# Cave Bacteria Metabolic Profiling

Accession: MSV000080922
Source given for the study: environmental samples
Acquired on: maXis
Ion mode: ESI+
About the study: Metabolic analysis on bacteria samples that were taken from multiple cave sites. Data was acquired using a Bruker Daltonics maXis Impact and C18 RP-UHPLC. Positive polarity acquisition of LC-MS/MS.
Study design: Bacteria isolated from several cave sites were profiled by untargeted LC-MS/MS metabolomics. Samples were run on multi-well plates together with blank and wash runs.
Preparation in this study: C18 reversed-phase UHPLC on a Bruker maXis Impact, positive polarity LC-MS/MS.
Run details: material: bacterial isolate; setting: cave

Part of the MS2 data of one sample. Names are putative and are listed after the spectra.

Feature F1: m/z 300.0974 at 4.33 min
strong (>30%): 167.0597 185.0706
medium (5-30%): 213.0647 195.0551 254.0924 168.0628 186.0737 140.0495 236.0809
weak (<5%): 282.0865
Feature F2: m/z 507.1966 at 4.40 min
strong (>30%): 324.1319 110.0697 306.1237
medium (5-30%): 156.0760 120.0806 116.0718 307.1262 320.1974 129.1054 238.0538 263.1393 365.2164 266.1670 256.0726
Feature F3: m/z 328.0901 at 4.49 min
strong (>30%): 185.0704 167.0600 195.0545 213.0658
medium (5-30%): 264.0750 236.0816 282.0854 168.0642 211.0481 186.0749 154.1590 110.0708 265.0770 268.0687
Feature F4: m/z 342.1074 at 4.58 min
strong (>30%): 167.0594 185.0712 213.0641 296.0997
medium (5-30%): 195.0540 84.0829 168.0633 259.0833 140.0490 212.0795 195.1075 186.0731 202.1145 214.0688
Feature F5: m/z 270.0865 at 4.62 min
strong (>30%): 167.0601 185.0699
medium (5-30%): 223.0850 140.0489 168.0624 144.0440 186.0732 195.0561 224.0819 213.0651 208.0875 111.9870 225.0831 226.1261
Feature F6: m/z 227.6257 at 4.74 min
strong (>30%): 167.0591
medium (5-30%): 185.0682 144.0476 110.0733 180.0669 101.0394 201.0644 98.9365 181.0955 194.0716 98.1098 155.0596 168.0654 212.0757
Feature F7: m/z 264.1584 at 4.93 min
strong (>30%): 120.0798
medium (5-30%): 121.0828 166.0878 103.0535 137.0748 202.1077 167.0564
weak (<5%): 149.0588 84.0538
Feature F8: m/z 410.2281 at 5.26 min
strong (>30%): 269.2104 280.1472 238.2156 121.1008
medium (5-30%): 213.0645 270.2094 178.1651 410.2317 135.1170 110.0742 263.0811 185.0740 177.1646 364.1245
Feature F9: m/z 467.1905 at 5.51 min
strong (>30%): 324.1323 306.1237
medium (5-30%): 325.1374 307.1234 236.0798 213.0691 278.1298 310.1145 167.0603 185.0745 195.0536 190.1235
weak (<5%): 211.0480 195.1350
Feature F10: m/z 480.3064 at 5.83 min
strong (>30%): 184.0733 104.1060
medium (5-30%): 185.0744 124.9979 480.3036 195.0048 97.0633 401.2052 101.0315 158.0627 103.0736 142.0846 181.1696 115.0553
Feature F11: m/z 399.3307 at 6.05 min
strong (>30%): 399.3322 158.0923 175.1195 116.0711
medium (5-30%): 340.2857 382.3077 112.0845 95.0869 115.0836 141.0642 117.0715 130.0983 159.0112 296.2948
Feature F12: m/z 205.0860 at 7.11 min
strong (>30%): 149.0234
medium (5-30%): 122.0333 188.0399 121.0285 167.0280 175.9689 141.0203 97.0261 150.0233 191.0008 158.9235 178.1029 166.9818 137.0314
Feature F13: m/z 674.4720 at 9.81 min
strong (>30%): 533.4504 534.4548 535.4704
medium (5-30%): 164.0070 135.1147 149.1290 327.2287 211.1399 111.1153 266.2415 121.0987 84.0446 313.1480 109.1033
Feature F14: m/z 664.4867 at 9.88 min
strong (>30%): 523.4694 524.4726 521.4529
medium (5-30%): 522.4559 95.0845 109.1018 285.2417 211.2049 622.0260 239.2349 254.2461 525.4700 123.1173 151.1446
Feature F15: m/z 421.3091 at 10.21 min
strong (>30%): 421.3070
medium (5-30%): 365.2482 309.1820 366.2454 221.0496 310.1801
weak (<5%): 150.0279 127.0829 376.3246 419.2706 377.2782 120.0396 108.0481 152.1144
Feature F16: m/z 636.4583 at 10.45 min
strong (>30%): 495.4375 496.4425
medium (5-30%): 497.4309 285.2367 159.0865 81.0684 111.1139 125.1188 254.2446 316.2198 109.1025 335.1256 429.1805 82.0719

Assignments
F1 (300.0974): Likely formula C15H13N3O4 ([M+H]+, ion C15H14N3O4+).
Ranked candidates for C15H13N3O4 [M+H]+: 16% O=C(NC(CO)C(=O)O)c1cc2c(cn1)[nH]c1ccccc12 (in silico) | 4% O=C(NC(CO)C(=O)O)c1nccc2c1[nH]c1ccccc12 (in silico) | 80% other
Peak assignments: 140.0495 C10H6N+ | 167.0597 C11H7N2+ | 185.0706 C11H9N2O+ | 195.0551 C12H7N2O+ | 213.0647 C12H9N2O2+ loss of C3H5NO2 | 236.0809 C14H10N3O+ loss of CH2O2 + H2O | 254.0924 C14H12N3O2+ loss of CH2O2 | 282.0865 C15H12N3O3+ loss of H2O
F2 (507.1966): Unassigned.
F3 (328.0901): Likely formula C16H13N3O5 ([M+H]+, ion C16H14N3O5+). Class: Carboxylic acids and derivatives. Confidence 0.96.
Ranked candidates for C16H13N3O5 [M+H]+: 14% O=C(O)CC(NC(=O)c1nccc2c1[nH]c1ccccc12)C(=O)O (in silico) | 7% O=C(O)CC(NC(=O)c1cc2c(cn1)[nH]c1ccccc12)C(=O)O (in silico) | 79% other
Peak assignments: 110.0708 C5H8N3+ | 167.0600 C11H7N2+ | 185.0704 C11H9N2O+ | 195.0545 C12H7N2O+ | 213.0658 C12H9N2O2+ | 236.0816 C14H10N3O+ loss of C2H4O4 | 264.0750 C15H10N3O2+ loss of CH2O2 + H2O | 268.0687 C14H10N3O3+ loss of C2H4O2 | 282.0854 C15H12N3O3+ loss of CH2O2
F4 (342.1074): Likely formula C17H15N3O5 ([M+H]+, ion C17H16N3O5+). Class: Carboxylic acids and derivatives. Confidence 0.93.
Ranked candidates for C17H15N3O5 [M+H]+: 12% O=C(O)CCC(NC(=O)c1cc2c(cn1)[nH]c1ccccc12)C(=O)O (in silico) | 8% O=C(O)CCC(NC(=O)c1nccc2c1[nH]c1ccccc12)C(=O)O (in silico) | 80% other
Peak assignments: 140.0490 C10H6N+ | 167.0594 C11H7N2+ | 185.0712 C11H9N2O+ | 195.0540 C12H7N2O+ | 213.0641 C12H9N2O2+ | 296.0997 C16H14N3O3+ loss of CH2O2
F5 (270.0865): Likely formula C14H11N3O3 ([M+H]+, ion C14H12N3O3+). Class: Carboxylic acids and derivatives. Confidence 0.95.
Ranked candidates for C14H11N3O3 [M+H]+: 9% O=C(O)CNC(=O)c1cc2c(cn1)[nH]c1ccccc12 (in silico) | 8% O=C(O)CNC(=O)c1nccc2c1[nH]c1ccccc12 (in silico) | 83% other
Peak assignments: 140.0489 C10H6N+ | 144.0440 C9H6NO+ | 167.0601 C11H7N2+ | 185.0699 C11H9N2O+ loss of C3H3NO2 | 195.0561 C12H7N2O+ loss of C2H5NO2 | 208.0875 C13H10N3+ loss of CH2O3 | 213.0651 C12H9N2O2+ loss of C2H3NO | 224.0819 C13H10N3O+ loss of CH2O2
F6 (227.6257): No confident match or formula.
F7 (264.1584): Likely formula C15H21NO3 ([M+H]+, ion C15H22NO3+).
Ranked candidates for C15H21NO3 [M+H]+: 30% Phe-C6:0, CCCCCC(=O)NC(Cc1ccccc1)C(=O)O | 24% 2-(4-methylpentanoylamino)-3-phenylpropanoic acid, CC(C)CCC(=O)NC(Cc1ccccc1)C(=O)O | 46% other
Peak assignments: 103.0535 C8H7+ | 120.0798 C8H10N+ | 149.0588 C9H9O2+ | 166.0878 C9H12NO2+ loss of C6H10O
F8 (410.2281): Level 3: LPE 13:1 | C18H36NO7P | [M+H]+.
Peak assignments: 121.1008 C9H13+ | 135.1170 C10H15+ | 177.1646 C13H21+ | 238.2156 C15H28NO+ | 269.2104 C16H29O3+ | 270.2094 C15H28NO3+ | 410.2317 precursor
F9 (467.1905): Likely formula C24H26N4O6 ([M+H]+, ion C24H27N4O6+). Class: Carboxylic acids and derivatives.
Ranked candidates for C24H26N4O6 [M+H]+: 12% CC(C)CC(NC(=O)c1nc(C(=O)O)cc2c1[nH]c1ccccc12)C(=O)N1CCCC1C(=O)O (in silico) | 88% other
Peak assignments: 167.0603 C11H7N2+ | 190.1235 C12H16NO+ | 213.0691 C17H9+ | 278.1298 C17H16N3O+ | 306.1237 C18H16N3O2+ | 307.1234 C22H15N2+ | 324.1323 C18H18N3O3+
F10 (480.3064): Level 3: LPC 15:1 | C23H46NO7P | [M+H]+. The chain is known only by its carbons and double bonds.
Peak assignments: 97.0633 C6H9O+ | 103.0736 C5H11O2+ | 104.1060 C5H14NO+ | 115.0553 C9H7+ | 142.0846 C7H12NO2+ | 184.0733 C5H15NO4P+ | 195.0048 C5H8O6P+ | 480.3036 precursor
F11 (399.3307): Likely formula C21H42N4O3 ([M+H]+, ion C21H43N4O3+). Class: Carboxylic acids and derivatives.
Peak assignments: 95.0869 C7H11+ | 116.0711 C5H10NO2+ | 130.0983 C5H12N3O+ | 141.0642 C6H9N2O2+ | 158.0923 C6H12N3O2+ | 175.1195 C6H15N4O2+ | 296.2948 C19H38NO+ | 340.2857 C20H38NO3+ loss of CH5N3 | 382.3077 C21H40N3O3+ loss of NH3 | 399.3322 precursor
F12 (205.0860): The ion is C12H13O3+.
Peak assignments: 121.0285 C7H5O2+ loss of C5H8O | 149.0234 C8H5O3+ loss of C4H8
F13 (674.4720): Fragments are those of a phosphatidylethanolamine. Mass fits PE 31:2, C36H68NO8P, as [M+H]+. Only the total of carbons and double bonds is known.
Peak assignments: 84.0446 C4H6NO+ | 111.1153 C8H15+ | 534.4548 C33H60NO4+
F14 (664.4867): The ion is C35H71NO8P+. Class: Glycerophospholipids.
Peak assignments: 95.0845 C7H11+ | 109.1018 C8H13+ | 123.1173 C9H15+ | 211.2049 C14H27O+ | 239.2349 C16H31O+ | 254.2461 C16H32NO+ | 285.2417 C17H33O3+ | 523.4694 C33H63O4+
F15 (421.3091): No annotation.
F16 (636.4583): Fragments are those of a phosphatidylethanolamine. Mass fits PE 28:0, C33H66NO8P, as [M+H]+. Only the total of carbons and double bonds is known.
Peak assignments: 81.0684 C6H9+ | 109.1025 C8H13+ | 495.4375 C31H59O4+
